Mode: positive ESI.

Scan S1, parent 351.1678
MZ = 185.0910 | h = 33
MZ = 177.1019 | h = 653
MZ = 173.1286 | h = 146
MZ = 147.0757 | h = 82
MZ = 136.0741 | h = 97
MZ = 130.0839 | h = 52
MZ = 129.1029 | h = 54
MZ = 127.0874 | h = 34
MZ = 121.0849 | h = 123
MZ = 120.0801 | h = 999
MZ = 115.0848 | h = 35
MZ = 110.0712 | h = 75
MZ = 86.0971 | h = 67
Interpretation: C16H23N4O5+; most likely C16H22N4O5 as [M+H]+. No structure assigned. RT = 1.0 min.
Peak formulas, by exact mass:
m/z 177.1019 C10H13N2O+
m/z 173.1286 C8H17N2O2+
m/z 147.0757 C5H11N2O3+
m/z 110.0712 C5H8N3+
m/z 86.0971 C5H12N+
Chance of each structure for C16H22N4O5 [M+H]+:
Gly-Phe-Gln, NCC(=O)NC(Cc1ccccc1)C(=O)NC(CCC(N)=O)C(=O)O 47%
other 53%

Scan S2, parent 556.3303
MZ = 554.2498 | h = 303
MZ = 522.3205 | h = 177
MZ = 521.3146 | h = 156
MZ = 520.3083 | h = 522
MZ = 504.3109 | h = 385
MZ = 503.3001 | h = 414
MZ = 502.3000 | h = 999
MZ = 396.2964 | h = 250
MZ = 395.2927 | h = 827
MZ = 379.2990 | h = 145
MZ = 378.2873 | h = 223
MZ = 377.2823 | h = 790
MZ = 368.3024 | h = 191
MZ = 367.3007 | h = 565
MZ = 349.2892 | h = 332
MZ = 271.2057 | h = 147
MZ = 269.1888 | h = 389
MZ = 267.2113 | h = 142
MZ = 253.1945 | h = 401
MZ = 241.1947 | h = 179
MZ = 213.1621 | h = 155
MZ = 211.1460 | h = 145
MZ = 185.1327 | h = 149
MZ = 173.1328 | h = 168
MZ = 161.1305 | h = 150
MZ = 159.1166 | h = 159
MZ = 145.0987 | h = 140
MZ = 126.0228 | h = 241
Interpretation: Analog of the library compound (CC(C=CC(=O)NCCS(=O)(=O)O)C1CCC2C3C(O)C(O)C4CC(O)CCC4(C)C3CCC12C); mass difference +42.0470, +C3H6. Likely C29H49NO7S, observed as [M+H]+. The link is tentative. RT = 4.6 min.
Peak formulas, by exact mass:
m/z 520.3083 C29H46NO5S+
m/z 502.3000 C29H44NO4S+
m/z 395.2927 C27H39O2+
m/z 377.2823 C27H37O+
m/z 367.3007 C26H39O+
m/z 349.2892 C26H37+
m/z 271.2057 C19H27O+
m/z 269.1888 C19H25O+
m/z 267.2113 C20H27+
m/z 253.1945 C19H25+
m/z 241.1947 C18H25+
m/z 185.1327 C14H17+
m/z 173.1328 C13H17+
m/z 159.1166 C12H15+
m/z 126.0228 C2H8NO3S+

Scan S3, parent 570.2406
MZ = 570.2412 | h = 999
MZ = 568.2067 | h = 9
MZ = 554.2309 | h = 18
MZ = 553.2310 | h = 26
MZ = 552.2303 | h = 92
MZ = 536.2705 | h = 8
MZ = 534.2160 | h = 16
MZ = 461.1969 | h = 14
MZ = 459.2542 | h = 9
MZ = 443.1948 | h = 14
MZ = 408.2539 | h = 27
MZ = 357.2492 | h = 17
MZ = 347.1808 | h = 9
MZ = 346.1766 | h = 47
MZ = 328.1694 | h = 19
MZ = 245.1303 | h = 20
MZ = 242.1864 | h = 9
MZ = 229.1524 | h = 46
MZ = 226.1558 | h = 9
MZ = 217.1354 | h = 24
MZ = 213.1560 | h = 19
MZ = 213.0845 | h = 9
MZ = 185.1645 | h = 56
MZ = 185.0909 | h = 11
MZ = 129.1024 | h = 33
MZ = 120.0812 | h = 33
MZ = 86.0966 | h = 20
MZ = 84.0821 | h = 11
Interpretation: Formula C26H32FN9O3S ([M+H]+), rings plus double bonds: 15. No structure assigned. RT = 4.1 min.
Peak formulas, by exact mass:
m/z 570.2412 precursor
m/z 552.2303 C26H31FN9O2S+
m/z 534.2160 C26H30N8O3S+•
m/z 408.2539 C24H31FN5+
m/z 357.2492 C18H29N8+
m/z 242.1864 C12H24N3O2+
m/z 185.1645 C10H21N2O+
m/z 86.0966 C5H12N+

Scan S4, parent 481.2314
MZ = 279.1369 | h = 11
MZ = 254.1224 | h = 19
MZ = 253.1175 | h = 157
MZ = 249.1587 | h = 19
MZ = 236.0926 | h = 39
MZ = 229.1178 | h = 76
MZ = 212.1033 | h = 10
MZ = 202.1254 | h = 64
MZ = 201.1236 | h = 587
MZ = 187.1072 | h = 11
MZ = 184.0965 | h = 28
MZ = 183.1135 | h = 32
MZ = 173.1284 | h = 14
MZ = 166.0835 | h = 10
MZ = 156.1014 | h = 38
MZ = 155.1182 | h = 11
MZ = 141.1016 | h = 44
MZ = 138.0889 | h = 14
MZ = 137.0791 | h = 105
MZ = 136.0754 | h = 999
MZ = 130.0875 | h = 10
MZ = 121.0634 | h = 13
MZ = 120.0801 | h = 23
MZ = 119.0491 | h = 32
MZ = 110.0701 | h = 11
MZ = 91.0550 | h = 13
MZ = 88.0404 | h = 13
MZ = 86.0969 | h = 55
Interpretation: The ion is C22H33N4O8+. Class: Polypeptides. RT = 2.6 min.
Peak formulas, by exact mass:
m/z 253.1175 C12H17N2O4+
m/z 229.1178 C10H17N2O4+
m/z 201.1236 C9H17N2O3+
m/z 141.1016 C7H13N2O+
m/z 136.0754 C8H10NO+
m/z 86.0969 C5H12N+

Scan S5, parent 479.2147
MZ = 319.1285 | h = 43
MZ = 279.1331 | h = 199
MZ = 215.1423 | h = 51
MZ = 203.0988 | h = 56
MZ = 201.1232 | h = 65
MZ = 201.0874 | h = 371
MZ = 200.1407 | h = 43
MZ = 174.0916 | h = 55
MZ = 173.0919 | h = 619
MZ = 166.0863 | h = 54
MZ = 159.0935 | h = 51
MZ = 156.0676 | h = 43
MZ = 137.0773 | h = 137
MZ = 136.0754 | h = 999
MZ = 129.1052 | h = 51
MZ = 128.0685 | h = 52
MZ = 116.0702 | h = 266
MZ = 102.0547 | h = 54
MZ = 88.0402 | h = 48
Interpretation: C22H31N4O8+; most likely C22H30N4O8 as [M+H]+. No structure assigned. RT = 2.3 min.
Peak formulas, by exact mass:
m/z 319.1285 C16H19N2O5+
m/z 279.1331 C14H19N2O4+
m/z 215.1423 C15H19O+
m/z 201.1232 C9H17N2O3+
m/z 201.0874 C8H13N2O4+
m/z 174.0916 C11H12NO+
m/z 173.0919 C7H13N2O3+
m/z 166.0863 C9H12NO2+
m/z 136.0754 C8H10NO+
m/z 116.0702 C5H10NO2+
m/z 102.0547 C4H8NO2+

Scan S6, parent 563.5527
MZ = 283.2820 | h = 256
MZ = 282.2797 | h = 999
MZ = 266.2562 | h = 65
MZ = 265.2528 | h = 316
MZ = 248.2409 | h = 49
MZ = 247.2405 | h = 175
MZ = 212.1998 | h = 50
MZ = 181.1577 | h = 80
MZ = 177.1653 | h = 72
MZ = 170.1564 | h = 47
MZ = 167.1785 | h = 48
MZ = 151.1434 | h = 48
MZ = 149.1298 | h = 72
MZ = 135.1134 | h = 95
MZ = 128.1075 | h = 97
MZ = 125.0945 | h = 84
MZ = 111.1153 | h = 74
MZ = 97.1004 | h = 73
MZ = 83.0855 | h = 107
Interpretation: The ion is C36H71N2O2+. Class: Fatty Acyls. RT = 8.0 min.
Peak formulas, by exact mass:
m/z 282.2797 C18H36NO+
m/z 265.2528 C18H33O+
m/z 212.1998 C13H26NO+
m/z 181.1577 C12H21O+
m/z 167.1785 C12H23+
m/z 135.1134 C5H15N2O2+
m/z 128.1075 C7H14NO+
m/z 97.1004 C7H13+
m/z 83.0855 C6H11+

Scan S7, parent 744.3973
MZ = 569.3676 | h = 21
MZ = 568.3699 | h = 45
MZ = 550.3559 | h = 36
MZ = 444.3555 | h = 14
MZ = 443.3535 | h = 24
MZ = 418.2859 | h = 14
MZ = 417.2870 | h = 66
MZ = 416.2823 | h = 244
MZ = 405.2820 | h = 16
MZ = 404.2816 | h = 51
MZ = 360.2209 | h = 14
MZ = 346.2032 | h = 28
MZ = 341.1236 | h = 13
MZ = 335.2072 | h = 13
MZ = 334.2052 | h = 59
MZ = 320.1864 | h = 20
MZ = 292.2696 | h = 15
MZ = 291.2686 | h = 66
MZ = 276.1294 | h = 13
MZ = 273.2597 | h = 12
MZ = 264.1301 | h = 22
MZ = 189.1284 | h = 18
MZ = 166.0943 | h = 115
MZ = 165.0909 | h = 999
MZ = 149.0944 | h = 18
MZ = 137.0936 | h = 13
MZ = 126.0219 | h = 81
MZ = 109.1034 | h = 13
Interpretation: C37H62NO12S+; most likely C37H61NO12S as [M+H]+. No structure assigned. RT = 6.0 min.
Peak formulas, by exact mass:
m/z 568.3699 C27H54NO11+
m/z 416.2823 C22H42NO4S+
m/z 404.2816 C21H42NO4S+
m/z 334.2052 C16H32NO4S+
m/z 291.2686 C20H35O+
m/z 165.0909 C10H13O2+
m/z 126.0219 C2H8NO3S+
Chance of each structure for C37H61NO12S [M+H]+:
Cc1c(C)c2c(c(C)c1OC1OC(C(=O)O)C(O)C(O)C1O)CCC(C)(CCCC(C)CCCC(C)CCCC(C)C(=O)NCCS(=O)(=O)O)O2 (in silico) 21%
other 79%

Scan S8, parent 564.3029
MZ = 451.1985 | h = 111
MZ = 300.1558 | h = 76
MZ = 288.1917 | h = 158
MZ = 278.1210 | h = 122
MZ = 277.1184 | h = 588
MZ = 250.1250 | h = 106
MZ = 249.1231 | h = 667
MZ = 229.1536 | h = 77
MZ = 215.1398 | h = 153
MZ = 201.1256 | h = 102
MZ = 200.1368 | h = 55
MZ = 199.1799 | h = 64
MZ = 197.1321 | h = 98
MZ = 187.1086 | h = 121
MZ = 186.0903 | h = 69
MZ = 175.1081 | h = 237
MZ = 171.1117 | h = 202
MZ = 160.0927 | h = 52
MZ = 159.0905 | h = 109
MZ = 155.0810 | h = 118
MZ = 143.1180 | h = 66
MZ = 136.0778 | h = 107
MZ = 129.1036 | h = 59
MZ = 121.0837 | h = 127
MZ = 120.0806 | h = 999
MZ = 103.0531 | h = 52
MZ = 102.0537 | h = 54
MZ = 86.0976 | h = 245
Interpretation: C27H42N5O8+; most likely C27H41N5O8 as [M+H]+. No structure assigned. Class: Polypeptides. RT = 3.6 min.
Peak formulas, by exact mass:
m/z 300.1558 C13H22N3O5+
m/z 288.1917 C13H26N3O4+
m/z 277.1184 C14H17N2O4+
m/z 249.1231 C13H17N2O3+
m/z 229.1536 C11H21N2O3+
m/z 201.1256 C12H15N3+•
m/z 199.1799 C11H23N2O+
m/z 197.1321 C15H17+
m/z 186.0903 C12H12NO+
m/z 175.1081 C7H15N2O3+
m/z 171.1117 C8H15N2O2+
m/z 159.0905 C10H11N2+
m/z 155.0810 C7H11N2O2+
m/z 143.1180 C7H15N2O+
Chance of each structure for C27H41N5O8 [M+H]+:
CC(C)CC(NC(=O)C(CCC(=O)O)NC(=O)C(N)Cc1ccccc1)C(=O)NCC(=O)NC(C(=O)O)C(C)C (in silico) 12%
other 88%

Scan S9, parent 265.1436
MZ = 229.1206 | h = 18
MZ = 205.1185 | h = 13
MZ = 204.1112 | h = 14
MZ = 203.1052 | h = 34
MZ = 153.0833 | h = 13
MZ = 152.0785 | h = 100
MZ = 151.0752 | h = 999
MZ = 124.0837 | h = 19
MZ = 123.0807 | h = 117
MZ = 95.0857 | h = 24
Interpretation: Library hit: Gamma-CEHC; C15H20O4; [M+H]+; Cc1c(O)cc2c(c1C)OC(C)(CCC(=O)O)CC2. Compound class: Organoheterocyclic compounds / Benzopyrans. RT = 3.8 min.
Peak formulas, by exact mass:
m/z 151.0752 C9H11O2+
m/z 123.0807 C8H11O+
m/z 95.0857 C7H11+

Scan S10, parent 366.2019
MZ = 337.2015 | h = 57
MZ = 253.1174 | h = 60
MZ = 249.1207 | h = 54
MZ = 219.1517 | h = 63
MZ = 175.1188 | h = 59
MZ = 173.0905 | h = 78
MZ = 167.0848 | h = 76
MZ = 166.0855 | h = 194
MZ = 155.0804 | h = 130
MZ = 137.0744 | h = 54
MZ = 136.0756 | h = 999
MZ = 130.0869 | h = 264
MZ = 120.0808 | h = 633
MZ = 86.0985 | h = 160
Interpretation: C18H28N3O5+; most likely C18H27N3O5 as [M+H]+. No structure assigned. RT = 1.8 min.
Peak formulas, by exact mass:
m/z 253.1174 C12H17N2O4+
m/z 167.0848 C13H11+
m/z 166.0855 C9H12NO2+
m/z 155.0804 C7H11N2O2+
m/z 136.0756 C8H10NO+
m/z 130.0869 C6H12NO2+

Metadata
Species: Mus musculus
Mass spectrometer: impact
Sample: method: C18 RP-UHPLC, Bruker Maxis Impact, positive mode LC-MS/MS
Tags: GNPS, Metabolomics, mus musculus
Repository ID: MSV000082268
